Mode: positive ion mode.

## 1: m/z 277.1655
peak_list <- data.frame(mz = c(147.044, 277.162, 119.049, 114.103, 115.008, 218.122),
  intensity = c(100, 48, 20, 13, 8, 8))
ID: Putatively Coumaroyl agmatine (C14H20N4O2, [M+H]+): NC(N)=NCCCCNC(=O)C=Cc1ccc(O)cc1 No standard was run, so an isomer is possible. Compound class: Phenylpropanoids and polyketides / Cinnamic acids and derivatives. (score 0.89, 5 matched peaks). It comes off at 2.3 min.
Peak formulas, by exact mass: 147.044: C9H7O2+ coumaroyl acylium | 119.049: C8H7O+ (*C=Cc1ccc(O)cc1) | 114.103: C5H12N3+ (*CCCCN=C(N)N)

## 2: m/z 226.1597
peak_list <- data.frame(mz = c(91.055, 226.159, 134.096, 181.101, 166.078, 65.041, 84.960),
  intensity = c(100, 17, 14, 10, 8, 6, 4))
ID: The ion is C16H20N+. Class: Benzene and substituted derivatives. Confidence 1.00. It comes off at 2.6 min.
Peak formulas, by exact mass: 226.159: C16H20N+ (precursor) | 181.101: C14H13+ (loss of C2H7N) | 134.096: C9H12N+ (loss of C7H8) | 91.055: C7H7+ (loss of C9H13N)

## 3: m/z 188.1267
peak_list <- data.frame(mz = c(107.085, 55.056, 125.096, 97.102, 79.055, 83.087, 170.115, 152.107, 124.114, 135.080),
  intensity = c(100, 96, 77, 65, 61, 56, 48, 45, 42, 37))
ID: C9H18NO3+; most likely C9H17NO3 as [M+H]+. No structure assigned. Class: Fatty Acyls. Confidence 0.98. It comes off at 2.8 min.
Candidates for C9H17NO3 [M+H]+, with the chance of each: 9-amino-9-oxononanoic acid, NC(=O)CCCCCCCC(=O)O: 0.44 | other: 0.56
Peak formulas, by exact mass: 152.107: C9H14NO+ (loss of 2 H2O) | 135.080: C9H11O+ (loss of 2 H2O + NH3) | 125.096: C8H13O+ (loss of CH5NO2) | 107.085: C8H11+ (loss of CH7NO3) | 97.102: C7H13+ (loss of C2H5NO3) | 83.087: C6H11+ (loss of C3H7NO3) | 79.055: C6H7+ (loss of C3H11NO3)

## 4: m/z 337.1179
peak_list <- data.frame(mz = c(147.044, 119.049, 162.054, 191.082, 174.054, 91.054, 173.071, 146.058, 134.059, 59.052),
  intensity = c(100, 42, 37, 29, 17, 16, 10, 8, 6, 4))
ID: The ion is C19H17N2O4+. Confidence 0.98. It comes off at 3.1 min.
Peak formulas, by exact mass: 191.082: C10H11N2O2+ (loss of C9H6O2) | 174.054: C10H8NO2+ (loss of C9H9NO2) | 173.071: C10H9N2O+ (loss of C9H8O3) | 162.054: C9H8NO2+ (loss of C10H9NO2) | 147.044: C9H7O2+ (loss of C10H10N2O2) | 146.058: C9H8NO+ (loss of C10H9NO3) | 134.059: C8H8NO+ | 119.049: C8H7O+ | 91.054: C7H7+

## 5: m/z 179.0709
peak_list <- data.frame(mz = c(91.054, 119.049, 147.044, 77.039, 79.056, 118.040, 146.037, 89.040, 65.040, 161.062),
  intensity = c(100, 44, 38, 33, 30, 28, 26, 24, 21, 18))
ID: C10H11O3+; most likely C10H10O3 as [M+H]+. No structure assigned. Confidence 0.96. It comes off at 3.2 min.
Candidates for C10H10O3 [M+H]+, with the chance of each: Coniferyl aldehyde, COc1cc(C=CC=O)ccc1O: 0.12 | 3-(3-hydroxy-4-methoxyphenyl)prop-2-enal, COc1ccc(C=CC=O)cc1O: 0.08 | 7-methoxy-2H-chromen-8-ol, COc1ccc2c(c1O)OCC=C2: 0.03 | other: 0.77
Peak formulas, by exact mass: 147.044: C9H7O2+ (loss of CH4O) | 119.049: C8H7O+ (loss of C2H4O2) | 91.054: C7H7+ (loss of C3H4O3) | 89.040: C7H5+ (loss of C3H6O3) | 79.056: C6H7+ (loss of C4H4O3) | 77.039: C6H5+ (loss of C4H6O3) | 65.040: C5H5+ (loss of C5H6O3)

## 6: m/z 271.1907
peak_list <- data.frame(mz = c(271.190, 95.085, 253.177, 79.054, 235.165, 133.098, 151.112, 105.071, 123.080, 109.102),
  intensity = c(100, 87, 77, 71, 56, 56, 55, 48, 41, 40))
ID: The ion is C15H27O4+. Confidence 0.96. It comes off at 3.2 min.
Peak formulas, by exact mass: 271.190: C15H27O4+ (precursor) | 253.177: C15H25O3+ (loss of H2O) | 151.112: C10H15O+ (loss of C5H12O3) | 123.080: C8H11O+ (loss of C7H16O3) | 109.102: C8H13+ (loss of C7H14O4) | 105.071: C8H9+ (loss of C7H18O4) | 95.085: C7H11+ (loss of C8H16O4) | 79.054: C6H7+ (loss of C9H20O4)

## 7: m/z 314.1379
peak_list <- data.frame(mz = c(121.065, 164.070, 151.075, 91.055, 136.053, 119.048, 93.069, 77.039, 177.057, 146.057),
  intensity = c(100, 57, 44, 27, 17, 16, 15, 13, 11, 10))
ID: The ion is C18H20NO4+. Confidence 1.00. It comes off at 3.3 min.
Peak formulas, by exact mass: 164.070: C9H10NO2+ (loss of C9H10O2) | 151.075: C9H11O2+ (loss of C9H9NO2) | 121.065: C8H9O+ (loss of C10H11NO3) | 119.048: C8H7O+ (loss of C10H13NO3) | 93.069: C7H9+ | 91.055: C7H7+ | 77.039: C6H5+

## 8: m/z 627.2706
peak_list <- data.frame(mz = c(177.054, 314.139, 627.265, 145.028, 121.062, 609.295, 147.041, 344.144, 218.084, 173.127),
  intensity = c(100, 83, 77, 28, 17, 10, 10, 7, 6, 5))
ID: The ion is C36H39N2O8+. Class: Phenols. Confidence 1.00. It comes off at 3.7 min.
Peak formulas, by exact mass: 627.265: C36H39N2O8+ (precursor) | 344.144: C26H18N+ | 314.139: C18H20NO4+ | 177.054: C10H9O3+ | 173.127: C8H17N2O2+ | 147.041: C4H7N2O4+ | 145.028: C9H5O2+ | 121.062: C3H9N2O3+

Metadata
Source given for the study: unidentified soil organisms
Mass spectrometer: TripleTOF 5600
Study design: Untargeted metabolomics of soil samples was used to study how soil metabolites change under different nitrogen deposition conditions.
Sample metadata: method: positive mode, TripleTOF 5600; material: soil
Project: Nitrogen deposition soil samples
MassIVE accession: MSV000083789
